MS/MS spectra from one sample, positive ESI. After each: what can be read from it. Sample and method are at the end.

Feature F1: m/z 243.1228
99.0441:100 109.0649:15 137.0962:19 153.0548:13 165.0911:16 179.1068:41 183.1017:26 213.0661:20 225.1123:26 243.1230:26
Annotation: Ion C12H19O5+, likely [M+H]+ of C12H18O5; structure open. tR 11.5 min.
Fragment ions: 99.0441 = C5H7O2+; 109.0649 = C7H9O+; 137.0962 = C9H13O+; 153.0548 = C8H9O3+; 165.0911 = C10H13O2+; 179.1068 = C11H15O2+; 183.1017 = C10H15O3+; 225.1123 = C12H17O4+; 243.1230 = C12H19O5+ precursor

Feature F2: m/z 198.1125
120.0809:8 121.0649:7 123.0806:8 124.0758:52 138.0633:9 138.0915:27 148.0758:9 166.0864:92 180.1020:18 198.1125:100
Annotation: The ion is C10H16NO3+. tR 11.5 min.
Fragment ions: 120.0809 = C8H10N+; 121.0649 = C8H9O+; 123.0806 = C8H11O+; 124.0758 = C7H10NO+; 138.0915 = C8H12NO+; 148.0758 = C9H10NO+; 166.0864 = C9H12NO2+; 180.1020 = C10H14NO2+; 198.1125 = C10H16NO3+ precursor

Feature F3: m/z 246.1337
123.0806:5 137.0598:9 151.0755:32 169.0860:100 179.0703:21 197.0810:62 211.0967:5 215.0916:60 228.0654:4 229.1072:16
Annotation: Ion C11H20NO5+, likely [M+NH4]+ of C11H16O5; structure open. tR 11.5 min.
Fragment ions: 123.0806 = C8H11O+; 137.0598 = C8H9O2+; 151.0755 = C9H11O2+; 169.0860 = C9H13O3+; 179.0703 = C10H11O3+; 197.0810 = C10H13O4+; 211.0967 = C11H15O4+; 215.0916 = C10H15O5+; 229.1072 = C11H17O5+

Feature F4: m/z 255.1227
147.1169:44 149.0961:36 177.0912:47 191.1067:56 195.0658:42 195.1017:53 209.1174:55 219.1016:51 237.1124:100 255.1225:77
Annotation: Ion C13H19O5+, likely [M+H]+ of C13H18O5; structure open. tR 11.5 min.
Fragment ions: 147.1169 = C11H15+; 149.0961 = C10H13O+; 177.0912 = C11H13O2+; 191.1067 = C12H15O2+; 195.0658 = C10H11O4+; 195.1017 = C11H15O3+; 209.1174 = C12H17O3+; 219.1016 = C13H15O3+; 237.1124 = C13H17O4+; 255.1225 = C13H19O5+ precursor

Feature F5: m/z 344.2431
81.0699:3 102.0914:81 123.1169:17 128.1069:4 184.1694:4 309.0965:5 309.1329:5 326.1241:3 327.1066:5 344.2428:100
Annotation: Ion C18H34NO5+, likely [M+H]+ of C18H33NO5; structure open. tR 11.6 min.
Candidates for C18H33NO5 [M+H]+, with the chance of each: CCCOC(=O)CCC(=O)OC1CC(C)(C)N(CCO)C(C)(C)C1 (in silico) 7%; CC(C)OC(=O)CCC(=O)OC1CC(C)(C)N(CCO)C(C)(C)C1 (in silico) 4%; not listed 89%
Fragment ions: 102.0914 = C5H12NO+; 123.1169 = C9H15+; 128.1069 = C7H14NO+; 184.1694 = C11H22NO+; 344.2428 = C18H34NO5+ precursor

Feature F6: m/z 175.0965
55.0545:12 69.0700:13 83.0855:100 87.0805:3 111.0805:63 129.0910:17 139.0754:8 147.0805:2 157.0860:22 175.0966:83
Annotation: Ion C8H15O4+, likely [M+H]+ of C8H14O4; structure open. Likely class: Fatty Acyls. tR 11.6 min.
Candidates for C8H14O4 [M+H]+, with the chance of each: Suberic acid, O=C(O)CCCCCCC(=O)O 28%; not listed 72%
Fragment ions: 55.0545 = C4H7+; 69.0700 = C5H9+; 83.0855 = C6H11+; 111.0805 = C7H11O+; 129.0910 = C7H13O2+; 139.0754 = C8H11O2+; 157.0860 = C8H13O3+; 175.0966 = C8H15O4+ precursor

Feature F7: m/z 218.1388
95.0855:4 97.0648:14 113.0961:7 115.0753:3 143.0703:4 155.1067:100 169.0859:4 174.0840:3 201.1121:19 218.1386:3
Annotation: The ion is C10H20NO4+. tR 11.6 min.
Fragment ions: 95.0855 = C7H11+; 97.0648 = C6H9O+; 113.0961 = C7H13O+; 155.1067 = C9H15O2+; 201.1121 = C10H17O4+; 218.1386 = C10H20NO4+ precursor

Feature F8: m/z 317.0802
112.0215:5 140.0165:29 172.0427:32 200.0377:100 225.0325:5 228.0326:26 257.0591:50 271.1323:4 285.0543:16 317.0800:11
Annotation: Ion C12H17N2O6S+, likely [M+H]+ of C12H16N2O6S; structure open. tR 11.6 min.
Candidates for C12H16N2O6S [M+H]+, with the chance of each: COC(=O)CNC(=O)C1CSC2(C(=O)OC)CCC(=O)N12 (in silico) 11%; not listed 89%
Fragment ions: 112.0215 = C5H6NS+; 140.0165 = C6H6NOS+; 172.0427 = C7H10NO2S+; 200.0377 = C8H10NO3S+; 225.0325 = C9H9N2O3S+; 228.0326 = C9H10NO4S+; 257.0591 = C10H13N2O4S+; 285.0543 = C11H13N2O5S+; 317.0800 = C12H17N2O6S+ precursor

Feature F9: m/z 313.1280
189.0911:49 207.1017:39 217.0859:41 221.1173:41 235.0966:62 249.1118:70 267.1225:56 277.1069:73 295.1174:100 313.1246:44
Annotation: Ion C15H21O7+, likely [M+H]+ of C15H20O7; structure open. tR 11.6 min.
Fragment ions: 189.0911 = C12H13O2+; 207.1017 = C12H15O3+; 217.0859 = C13H13O3+; 221.1173 = C13H17O3+; 235.0966 = C13H15O4+; 249.1118 = C14H17O4+; 267.1225 = C14H19O5+; 277.1069 = C15H17O5+; 295.1174 = C15H19O6+; 313.1246 = C15H21O7+ precursor

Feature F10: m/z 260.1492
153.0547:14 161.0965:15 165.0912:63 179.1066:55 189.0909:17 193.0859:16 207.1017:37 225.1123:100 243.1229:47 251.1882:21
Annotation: The ion is C12H22NO5+. tR 11.6 min.
Fragment ions: 161.0965 = C11H13O+; 165.0912 = C10H13O2+; 179.1066 = C11H15O2+; 189.0909 = C12H13O2+; 193.0859 = C11H13O3+; 207.1017 = C12H15O3+; 225.1123 = C12H17O4+; 243.1229 = C12H19O5+

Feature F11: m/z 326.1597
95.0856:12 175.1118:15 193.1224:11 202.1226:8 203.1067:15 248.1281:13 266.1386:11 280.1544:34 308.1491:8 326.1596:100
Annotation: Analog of 3-Pyrrolidineacetic acid, 2-carboxy-4-[(1Z,3E,5R)-5-carboxy-1-methyl-1,3-hexadien-1-yl]-, (2S,3S,4S)- (CC(=CC=CC(C)C(=O)O)C1CNC(C(=O)O)C1CC(=O)O); mass difference +14.0157, +CH2. That gives C16H23NO6 ([M+H]+). Treat the relationship as a lead only. tR 11.7 min.
Fragment ions: 95.0856 = C7H11+; 175.1118 = C12H15O+; 193.1224 = C12H17O2+; 202.1226 = C13H16NO+; 203.1067 = C13H15O2+; 248.1281 = C14H18NO3+; 266.1386 = C14H20NO4+; 280.1544 = C15H22NO4+; 308.1491 = C16H22NO5+; 326.1596 = C16H24NO6+ precursor

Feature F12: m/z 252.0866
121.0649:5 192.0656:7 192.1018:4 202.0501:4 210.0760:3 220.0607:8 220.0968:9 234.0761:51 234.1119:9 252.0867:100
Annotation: The ion is C12H14NO5+. tR 11.7 min.
Fragment ions: 121.0649 = C8H9O+; 192.0656 = C10H10NO3+; 202.0501 = C11H8NO3+; 210.0760 = C10H12NO4+; 220.0607 = C11H10NO4+; 234.0761 = C12H12NO4+; 252.0867 = C12H14NO5+ precursor

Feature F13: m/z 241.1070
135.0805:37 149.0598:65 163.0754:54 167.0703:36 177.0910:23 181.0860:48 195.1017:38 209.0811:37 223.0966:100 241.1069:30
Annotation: Ion C12H17O5+, likely [M+H]+ of C12H16O5; structure open. tR 11.7 min.
Fragment ions: 135.0805 = C9H11O+; 149.0598 = C9H9O2+; 163.0754 = C10H11O2+; 167.0703 = C9H11O3+; 177.0910 = C11H13O2+; 181.0860 = C10H13O3+; 195.1017 = C11H15O3+; 209.0811 = C11H13O4+; 223.0966 = C12H15O4+; 241.1069 = C12H17O5+ precursor

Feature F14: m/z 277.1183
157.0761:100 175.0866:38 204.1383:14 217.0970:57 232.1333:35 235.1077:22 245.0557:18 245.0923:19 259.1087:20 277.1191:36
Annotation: The ion is C14H17N2O4+. tR 11.7 min.
Fragment ions: 157.0761 = C10H9N2+; 175.0866 = C10H11N2O+; 217.0970 = C12H13N2O2+; 235.1077 = C12H15N2O3+; 245.0923 = C13H13N2O3+; 259.1087 = C14H15N2O3+; 277.1191 = C14H17N2O4+ precursor

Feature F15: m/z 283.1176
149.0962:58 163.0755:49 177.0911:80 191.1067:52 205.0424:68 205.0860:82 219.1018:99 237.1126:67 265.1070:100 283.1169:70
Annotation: The ion is C14H19O6+. tR 11.8 min.
Fragment ions: 149.0962 = C10H13O+; 163.0755 = C10H11O2+; 177.0911 = C11H13O2+; 191.1067 = C12H15O2+; 205.0860 = C12H13O3+; 219.1018 = C13H15O3+; 237.1126 = C13H17O4+; 265.1070 = C14H17O5+; 283.1169 = C14H19O6+ precursor

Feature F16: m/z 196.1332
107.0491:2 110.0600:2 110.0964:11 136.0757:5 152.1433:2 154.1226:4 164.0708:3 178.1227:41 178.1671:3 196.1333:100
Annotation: The ion is C11H18NO2+. tR 11.8 min.
Fragment ions: 107.0491 = C7H7O+; 110.0600 = C6H8NO+; 110.0964 = C7H12N+; 136.0757 = C8H10NO+; 152.1433 = C10H18N+; 154.1226 = C9H16NO+; 178.1227 = C11H16NO+; 196.1333 = C11H18NO2+ precursor

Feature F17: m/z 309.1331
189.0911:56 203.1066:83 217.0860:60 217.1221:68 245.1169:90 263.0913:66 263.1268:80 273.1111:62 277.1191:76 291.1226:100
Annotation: Ion C16H21O6+, likely [M+H]+ of C16H20O6; structure open. tR 11.8 min.
Fragment ions: 189.0911 = C12H13O2+; 203.1066 = C13H15O2+; 217.0860 = C13H13O3+; 217.1221 = C14H17O2+; 245.1169 = C15H17O3+; 263.0913 = C14H15O5+; 291.1226 = C16H19O5+

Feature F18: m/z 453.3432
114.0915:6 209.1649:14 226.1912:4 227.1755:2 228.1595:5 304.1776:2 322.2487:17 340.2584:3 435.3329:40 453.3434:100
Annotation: The ion is C24H45N4O4+. tR 11.8 min.
Fragment ions: 114.0915 = C6H12NO+; 209.1649 = C12H21N2O+; 226.1912 = C12H24N3O+; 227.1755 = C12H23N2O2+; 228.1595 = C12H22NO3+; 322.2487 = C18H32N3O2+; 435.3329 = C24H43N4O3+; 453.3434 = C24H45N4O4+ precursor

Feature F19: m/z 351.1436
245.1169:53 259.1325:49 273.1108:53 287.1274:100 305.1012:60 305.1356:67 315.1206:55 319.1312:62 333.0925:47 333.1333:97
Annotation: Ion C18H23O7+, likely [M+H]+ of C18H22O7; structure open. tR 11.8 min.
Fragment ions: 245.1169 = C15H17O3+; 259.1325 = C16H19O3+; 287.1274 = C17H19O4+; 305.1012 = C16H17O6+; 333.1333 = C18H21O6+

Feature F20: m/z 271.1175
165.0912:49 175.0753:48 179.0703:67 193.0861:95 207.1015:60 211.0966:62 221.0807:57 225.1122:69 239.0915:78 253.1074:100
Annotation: Ion C13H19O6+, likely [M+H]+ of C13H18O6; structure open. tR 11.8 min.
Fragment ions: 165.0912 = C10H13O2+; 175.0753 = C11H11O2+; 179.0703 = C10H11O3+; 193.0861 = C11H13O3+; 207.1015 = C12H15O3+; 211.0966 = C11H15O4+; 221.0807 = C12H13O4+; 225.1122 = C12H17O4+; 239.0915 = C12H15O5+; 253.1074 = C13H17O5+

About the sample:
Listed for the study as a whole: Synechococcus, environmental samples
Acquired on: Q Exactive HF
Preparation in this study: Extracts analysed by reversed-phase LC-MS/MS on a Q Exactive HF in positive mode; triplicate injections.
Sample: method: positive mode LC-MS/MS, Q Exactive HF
Data set: DOM Interlab-LCMS 2021 - Lab24
Keywords: InterLab Study, DOM
Repository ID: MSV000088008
